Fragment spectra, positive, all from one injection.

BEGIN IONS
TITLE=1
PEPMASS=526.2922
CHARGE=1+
79.0543 30 C6H7+
81.0700 32 C6H9+
91.0543 42 C7H7+
93.0699 34 C7H9+
95.0855 25 C7H11+
98.9844 22 H4O4P+
105.0700 33 C8H9+
107.0854 20 C8H11+
117.0699 23 C9H9+
119.0854 27 C9H11+
121.1012 15
129.0700 14 C10H9+
131.0857 21 C10H11+
133.1011 11 C10H13+
143.0851 11 C11H11+
145.1013 22 C11H13+
147.1169 14 C11H15+
159.1167 10 C12H15+
185.1326 10 C14H17+
354.2794 11 C24H36NO+
385.2738 100 C25H37O3+
467.2991 22
END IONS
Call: lysophosphatidylethanolamine; LPE 22:6; C27H44NO7P; [M+H]+. tR 6.5 min.

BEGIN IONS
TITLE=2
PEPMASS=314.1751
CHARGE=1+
71.0859 4 C5H11+
81.0700 3
84.0810 5 C5H10N+
85.1013 3
86.0966 20 C5H12N+
95.0857 4
103.0543 26 C8H7+
112.0757 27 C6H10NO+
131.0492 100 C9H7O+
135.0441 9 C8H7O2+
138.0914 14 C8H12NO+
161.0598 37 C10H9O2+
187.0754 4
192.1380 2
201.0909 8 C13H13O2+
229.0866 4
314.1750 51 C19H24NO3+ (precursor)
END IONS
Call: Ion formula C19H24NO3+; adduct and structure open. Likely class: Benzodioxoles. tR 6.5 min.

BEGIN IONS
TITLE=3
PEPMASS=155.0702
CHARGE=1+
71.0494 8 C4H7O+ loss of C4H4O2
72.9374 33
81.0336 5 C5H5O+ loss of C3H6O2
90.9477 13
95.0491 100 C6H7O+ loss of C2H4O2
96.0569 4
97.0648 9 C6H9O+ loss of C2H2O2
108.9583 2
112.0518 4
113.9636 34
123.0441 3
124.0518 3
125.0597 5 C7H9O2+ loss of CH2O
127.0753 19 C7H11O2+ loss of CO
131.9741 19
155.0702 26 C8H11O3+ (precursor)
END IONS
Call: Ion formula C8H11O3+; adduct and structure open. tR 6.7 min.

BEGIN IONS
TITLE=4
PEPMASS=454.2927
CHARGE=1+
71.0858 13 C5H11+
81.0700 8 C6H9+
83.0857 6 C6H11+
85.1013 11 C6H13+
95.0855 11 C7H11+
97.1013 3
109.1012 6 C8H13+
123.1169 2
239.2373 2
257.2472 3
282.2794 3
313.2737 100 C19H37O3+
END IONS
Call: LPE 16:0, C21H44NO7P, [M+H]+; lysophosphatidylethanolamine by its class-specific fragments. tR 6.5 min.

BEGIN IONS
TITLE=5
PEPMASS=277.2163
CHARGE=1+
79.0544 65 C6H7+
81.0700 38 C6H9+
83.0857 8 C6H11+
91.0542 22 C7H7+
93.0699 100 C7H9+
95.0491 8 C6H7O+
95.0855 27 C7H11+
105.0699 15 C8H9+
107.0855 54 C8H11+
109.1011 19 C8H13+
119.0854 15 C9H11+
121.1011 52
131.0014 7
133.1010 17 C10H13+
135.1167 73
147.1166 11 C11H15+
149.0121 17
149.1324 30 C11H17+
161.1326 7 C12H17+
163.1479 8 C12H19+
259.2065 6 C18H27O+ loss of H2O
277.2162 76 C18H29O2+ (precursor)
END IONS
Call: Ion formula C18H29O2+; adduct and structure open. tR 6.6 min.

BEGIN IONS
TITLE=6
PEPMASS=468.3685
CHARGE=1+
81.0700 5 C6H9+
95.0853 7 C7H11+
97.1012 5 C7H13+
104.1069 14
105.0697 6 C8H9+
107.0857 5 C8H11+
109.1010 4
119.0857 6 C9H11+
121.1008 4
133.1012 7 C10H13+
145.1009 12 C11H13+
147.1168 5 C11H15+
157.1010 4
159.1167 10 C12H15+
161.1325 5 C12H17+
173.1321 5 C13H17+
199.1478 5 C15H19+
213.1636 6 C16H21+
227.1791 6 C17H23+
241.1947 6 C18H25+
397.3100 100 C27H41O2+ loss of H9NO3
415.3203 33 C27H43O3+ loss of 2 H2O + NH3
END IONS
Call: Ion formula C27H50NO5+; adduct and structure open. Likely class: Steroids and steroid derivatives. tR 6.6 min.

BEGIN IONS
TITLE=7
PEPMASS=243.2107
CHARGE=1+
79.0544 5 C6H7+
81.0700 17 C6H9+
91.0542 9 C7H7+
93.0699 10 C7H9+
95.0856 18 C7H11+
105.0698 11 C8H9+
107.0855 10 C8H11+
109.1012 10 C8H13+
119.0855 11 C9H11+
121.1012 13
131.0854 10 C10H11+
133.1011 14 C10H13+
135.1167 13
145.1011 11 C11H13+ loss of C7H14
147.1167 17 C11H15+ loss of C7H12
149.1326 9 C11H17+ loss of C7H10
159.1168 10 C12H15+ loss of C6H12
161.1324 16 C12H17+ loss of C6H10
173.1325 14 C13H17+ loss of C5H10
187.1480 15 C14H19+ loss of C4H8
201.1637 6 C15H21+ loss of C3H6
243.2107 100 C18H27+ (precursor)
END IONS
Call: Ion formula C18H27+; adduct and structure open. Possibly formed in the source. tR 6.4 min.

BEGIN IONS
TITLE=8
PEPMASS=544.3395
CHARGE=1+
86.0965 25 C5H12N+
104.1070 6 C5H14NO+
124.9998 15 C2H6O4P+
184.0733 100 C5H15NO4P+
END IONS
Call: Lipid: LPC 20:4 (C28H50NO7P, [M+H]+). tR 6.4 min.

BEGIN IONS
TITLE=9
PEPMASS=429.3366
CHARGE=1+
81.0700 6 C6H9+
95.0855 9 C7H11+
105.0698 2
109.1012 3
111.0440 2
123.0804 6 C8H11O+
123.1167 3
135.0804 9 C9H11O+
149.1327 2
151.0753 100 C9H11O2+
165.0916 6 C10H13O2+
177.0909 22 C11H13O2+
191.1065 39 C12H15O2+
205.1224 24 C13H17O2+
411.3261 4 C28H43O2+ loss of H2O
429.3371 5 C28H45O3+ (precursor)
END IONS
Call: Ion formula C28H45O3+; adduct and structure open. Likely class: Prenol lipids. tR 6.7 min.

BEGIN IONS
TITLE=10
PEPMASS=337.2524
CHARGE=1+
79.0545 12 C6H7+
81.0700 48 C6H9+
83.0857 13 C6H11+
93.0699 26 C7H9+
95.0855 50 C7H11+
105.0699 12 C8H9+
107.0855 22 C8H11+
109.1012 29 C8H13+
119.0854 16 C9H11+
121.1011 27
123.1169 12 C9H15+
133.1009 13 C10H13+
135.1167 13
143.0854 11 C11H11+
157.1011 16 C12H13+
159.1169 19 C12H15+
211.1483 19 C16H19+
213.1639 28 C16H21+
223.1483 16 C17H19+
267.2110 12 C20H27+ loss of C4H6O
319.2417 34 C24H31+ loss of H2O
337.2534 100 C24H33O+ (precursor)
END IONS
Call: Best ion formula, uncertain: C24H33O+. tR 6.6 min.

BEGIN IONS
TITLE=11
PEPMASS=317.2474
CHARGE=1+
71.0858 11 C5H11+
79.0544 10 C6H7+
81.0336 100 C5H5O+
81.0701 17 C6H9+
83.0857 6 C6H11+
91.0542 10 C7H7+
93.0699 12 C7H9+
95.0491 11 C6H7O+
95.0855 13 C7H11+
99.0804 10 C6H11O+
105.0699 6 C8H9+
107.0857 6 C8H11+
109.1013 8 C8H13+
119.0854 6 C9H11+
121.0646 5 C8H9O+
121.1010 8
131.0857 7 C10H11+
133.1010 6 C10H13+
153.1276 5 C10H17O+
165.0909 5 C10H13O2+
299.2375 5 C21H31O+ loss of H2O
317.2478 19 C21H33O2+ (precursor)
END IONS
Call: Ion formula C21H33O2+; adduct and structure open. tR 6.7 min.

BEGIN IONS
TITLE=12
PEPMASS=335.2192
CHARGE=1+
79.0544 9 C6H7+
81.0700 26 C6H9+
91.0542 7 C7H7+
93.0699 16 C7H9+
95.0855 29 C7H11+
105.0700 6 C8H9+
107.0854 14 C8H11+
109.1011 12 C8H13+
119.0856 5 C9H11+
121.1010 13
131.0853 5 C10H11+
133.1012 7 C10H13+
135.1166 15
145.1013 5 C11H13+
147.1166 6 C11H15+
149.1325 10 C11H17+
159.1166 4 C12H15+
161.1323 5 C12H17+
173.1323 5 C13H17+
243.2113 8 C18H27+ loss of H5NaO4
261.2215 10 C18H29O+ loss of H3NaO3
335.2188 100 C18H32NaO4+ (precursor)
END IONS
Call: Ion C18H32NaO4+, likely [M+Na]+ of C18H32O4; structure open. tR 6.6 min.

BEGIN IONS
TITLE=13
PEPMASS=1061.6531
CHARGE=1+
86.0966 12 C5H12N+
104.1070 100 C5H14NO+
134.8429 2
146.9821 13 C2H5NaO4P+
295.3421 3
337.2737 4
407.3091 2
457.0992 2
483.2484 33
542.3217 40
589.2423 2
956.9395 3
END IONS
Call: Ion formula C52H100N2NaO14P2+; adduct and structure open. Likely class: Glycerophospholipids. tR 6.6 min.

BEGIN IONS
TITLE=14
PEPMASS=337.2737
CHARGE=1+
79.0543 23 C6H7+
81.0700 86 C6H9+
83.0491 4 C5H7O+
83.0856 25 C6H11+
91.0542 14 C7H7+
93.0698 24 C7H9+
95.0855 59 C7H11+
97.0646 7 C6H9O+
97.1011 14 C7H13+
105.0696 11 C8H9+
107.0857 16 C8H11+
109.1013 27 C8H13+
119.0857 13 C9H11+
121.1010 13
123.1169 12 C9H15+
133.1012 12 C10H13+
135.1163 7
147.1159 8 C11H15+
161.1319 7 C12H17+
263.2349 5
319.2260 7
337.2725 100 C21H37O3+ (precursor)
END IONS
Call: Ion formula C21H37O3+; adduct and structure open. Possibly formed in the source. tR 6.7 min.

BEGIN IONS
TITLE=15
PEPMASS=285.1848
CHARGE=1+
81.0700 13 C6H9+
95.0854 6 C7H11+
149.0598 5 C9H9O2+
169.1010 12 C13H13+
173.0596 26 C11H9O2+
183.0802 9 C13H11O+
187.0750 4
191.1064 16 C12H15O2+ loss of C7H10
197.0959 45 C14H13O+ loss of C5H12O
197.1323 6 C15H17+ loss of C4H8O2
200.0830 7
203.1066 5 C13H15O2+ loss of C6H10
205.1226 6 C13H17O2+ loss of C6H8
211.1117 7 C15H15O+ loss of C4H10O
215.1066 100 C14H15O2+ loss of C5H10
225.1273 33 C16H17O+ loss of C3H8O
227.1060 4
229.1221 16 C15H17O2+ loss of C4H8
242.1300 6
243.1379 24 C16H19O2+ loss of C3H6
267.1742 79 C19H23O+ loss of H2O
285.1847 79 C19H25O2+ (precursor)
END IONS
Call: Ion formula C19H25O2+; adduct and structure open. Possibly formed in the source. tR 6.6 min.

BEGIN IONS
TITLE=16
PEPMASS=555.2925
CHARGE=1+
71.0859 15 C5H11+
81.0337 6 C5H5O+
81.0700 12 C6H9+
83.0857 7 C6H11+
85.1013 11 C6H13+
95.0855 15 C7H11+
97.1012 5 C7H13+
98.9842 50 H4O4P+
109.0285 4 C6H5O2+
109.1013 8 C8H13+
123.1168 4 C9H15+
155.0104 100 C3H8O5P+
239.2368 7 C16H31O+
313.2736 69 C19H37O3+
317.0633 6 C9H18O10P+
393.2399 5 C19H38O6P+
401.2896 4 C22H41O6+
END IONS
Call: [M+H-H2O]+ of LPI 16:0, C25H49O12P. tR 6.5 min.

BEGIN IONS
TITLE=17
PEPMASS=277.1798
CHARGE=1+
79.0544 4
81.0701 22 C6H9+
93.0699 3
95.0856 5 C7H11+
107.0855 3
109.0649 10 C7H9O+
111.0441 12 C6H7O2+
119.0855 3
121.1012 3
125.0597 3
133.1010 3
135.1168 3
137.0597 100 C8H9O2+
147.1168 5 C11H15+
149.0963 3
161.0961 5 C11H13O+
163.1117 3
175.1117 4
203.1795 5 C15H23+ loss of C2H2O3
231.1744 6 C16H23O+ loss of CH2O2
249.1850 3
277.1800 6 C17H25O3+ (precursor)
END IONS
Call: Ion formula C17H25O3+; adduct and structure open. tR 6.5 min.

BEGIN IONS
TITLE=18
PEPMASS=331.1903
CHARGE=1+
81.0701 5
149.0599 6 C9H9O2+
165.0909 4 C10H13O2+
173.0595 10 C11H9O2+
183.0806 4 C13H11O+
187.0754 4 C12H11O2+
191.1064 21 C12H15O2+
197.0960 16 C14H13O+
203.1066 6 C13H15O2+
205.1224 8 C13H17O2+
215.1068 41 C14H15O2+
217.1227 5 C14H17O2+
225.1275 18 C16H17O+
229.1224 10 C15H17O2+
243.1380 19 C16H19O2+ loss of C4H8O2
245.1537 4 C16H21O2+ loss of C4H6O2
267.1743 39 C19H23O+ loss of CH2O2 + H2O
285.1848 100 C19H25O2+ loss of CH2O2
289.1432 8 C17H21O4+ loss of C3H6
303.1953 10 C19H27O3+ loss of CO
313.1799 5 C20H25O3+ loss of H2O
331.1902 35 C20H27O4+ (precursor)
END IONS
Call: Neutral formula C20H26O4 ([M+H]+); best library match carnosol, SMILES CC(C)c1cc2c(c(O)c1O)C13CCCC(C)(C)C1CC2OC3=O. (Prenol lipids). tR 6.6 min.

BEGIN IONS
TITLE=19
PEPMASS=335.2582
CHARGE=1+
79.0544 26 C6H7+
81.0700 60 C6H9+
91.0543 13 C7H7+
93.0699 36 C7H9+
95.0855 56 C7H11+
105.0699 13 C8H9+
107.0855 23 C8H11+
109.1012 27 C8H13+
119.0855 11 C9H11+
121.1011 27
123.1168 9 C9H15+
131.0853 9 C10H11+
133.1010 13 C10H13+
135.1168 18
145.1011 9 C11H13+
147.1168 9 C11H15+
149.1325 13 C11H17+
159.1166 8 C12H15+
161.1326 9 C12H17+
243.2106 14 C18H27+ loss of C3H8O3
261.2214 15 C18H29O+ loss of C3H6O2
335.2578 100 C21H35O3+ (precursor)
END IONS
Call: Ion formula C21H35O3+; adduct and structure open. tR 6.4 min.

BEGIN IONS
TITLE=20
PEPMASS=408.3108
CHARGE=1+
81.0700 5 C6H9+
95.0854 5 C7H11+
107.0856 7 C8H11+
119.0855 6 C9H11+
121.1011 5
131.0854 4
133.1012 7 C10H13+
145.1011 5 C11H13+
147.1165 7 C11H15+
157.1009 4 C12H13+
159.1170 7 C12H15+
199.1480 4 C15H19+
211.1480 5 C16H19+
213.1637 10 C16H21+
227.1797 5
241.1585 4
285.2209 5
319.2421 10 C24H31+ loss of H11NO4
337.2525 44 C24H33O+ loss of H9NO3
355.2631 100 C24H35O2+ loss of 2 H2O + NH3
373.2735 35 C24H37O3+ loss of H2O + NH3
408.3055 8
END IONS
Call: Ion formula C24H42NO4+; adduct and structure open. Likely class: Steroids and steroid derivatives. tR 6.6 min.

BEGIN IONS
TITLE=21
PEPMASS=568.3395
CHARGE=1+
86.0965 21 C5H12N+
104.1071 4 C5H14NO+
124.9906 2
124.9997 15 C2H6O4P+
184.0733 100 C5H15NO4P+
333.1512 4
END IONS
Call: LPC 22:6, C30H50NO7P, [M+H]+; lysophosphatidylcholine by its class-specific fragments. tR 6.5 min.

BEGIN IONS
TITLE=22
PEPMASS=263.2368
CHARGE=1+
79.0544 22 C6H7+
81.0700 100 C6H9+
83.0856 16 C6H11+
91.0542 21 C7H7+
93.0699 35 C7H9+
95.0856 100 C7H11+
105.0698 16 C8H9+
107.0854 23 C8H11+
109.1011 60 C8H13+
119.0860 15 C9H11+
121.1011 30
123.1169 19 C9H15+
133.1009 28 C10H13+
135.1165 14
147.1165 17 C11H15+
149.1325 19 C11H17+
161.1327 19 C12H17+
163.1481 13 C12H19+
165.1638 15 C12H21+ loss of C6H10O
175.1479 16 C13H19+ loss of C5H12O
245.2267 60 C18H29+ loss of H2O
263.2368 99 C18H31O+ (precursor)
END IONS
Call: Ion formula C18H31O+; adduct and structure open. Possibly formed in the source. tR 6.5 min.

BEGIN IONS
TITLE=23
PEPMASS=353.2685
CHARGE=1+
79.0544 37 C6H7+
81.0700 89 C6H9+
91.0542 21 C7H7+
93.0699 64 C7H9+
95.0855 72 C7H11+
105.0699 19 C8H9+
107.0855 42 C8H11+
109.1012 40 C8H13+
119.0855 22 C9H11+
121.1012 44
123.1168 22 C9H15+
131.0854 28 C10H11+
133.1011 18 C10H13+
135.1167 38
145.1011 21 C11H13+
149.1325 29 C11H17+
159.1169 22 C12H15+
173.1324 24 C13H17+
243.2107 30 C18H27+
261.2213 100 C18H29O+ loss of C3H8O3
307.1671 22
353.2678 24 C21H37O4+ (precursor)
END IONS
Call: [M+H]+ of MG 18:3, C21H36O4. tR 6.6 min.

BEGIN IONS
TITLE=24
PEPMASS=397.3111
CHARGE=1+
81.0701 10 C6H9+
93.0699 9 C7H9+
95.0855 17 C7H11+
97.1012 9 C7H13+
105.0700 18 C8H9+
107.0855 12 C8H11+
109.1010 11 C8H13+
119.0854 16 C9H11+
121.1010 9
131.0854 11 C10H11+
133.1010 17 C10H13+
135.1167 9
145.1011 20 C11H13+
147.1168 12 C11H15+
159.1169 18 C12H15+
161.1324 8 C12H17+
171.1175 8 C13H15+
173.1327 8 C13H17+
213.1635 12 C16H21+
227.1794 8 C17H23+
255.2104 10 C19H27+
397.3100 100 C27H41O2+ (precursor)
END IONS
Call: Ion formula C27H41O2+; adduct and structure open. Likely class: Steroids and steroid derivatives. tR 6.7 min.

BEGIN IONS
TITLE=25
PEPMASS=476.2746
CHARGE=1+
71.0858 4
81.0699 2
85.1013 2
95.0855 4 C7H11+
120.9660 13
145.9976 4
164.0080 3
176.9922 3
195.0028 10 C3H9NaO6P+
313.2736 28 C19H37O3+
353.2665 3
415.2219 24 C19H37NaO6P+ loss of C2H7NO
433.2323 100 C19H39NaO7P+ loss of C2H5N
476.2744 22 C21H44NNaO7P+ (precursor)
END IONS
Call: Ion C21H44NNaO7P+, likely [M+Na]+ of C21H44NO7P; structure open. Likely class: Glycerophospholipids. tR 6.7 min.

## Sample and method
The study covers: Homo sapiens, Solanum lycopersicum
Mass spectrometer: Q Exactive
Extract: 70/30 methanol/water, SPE
Material: mixture of extracts
Group: mixture percent fecal 1_fecal 2_tomato_serum: 20_20_40_20
Method: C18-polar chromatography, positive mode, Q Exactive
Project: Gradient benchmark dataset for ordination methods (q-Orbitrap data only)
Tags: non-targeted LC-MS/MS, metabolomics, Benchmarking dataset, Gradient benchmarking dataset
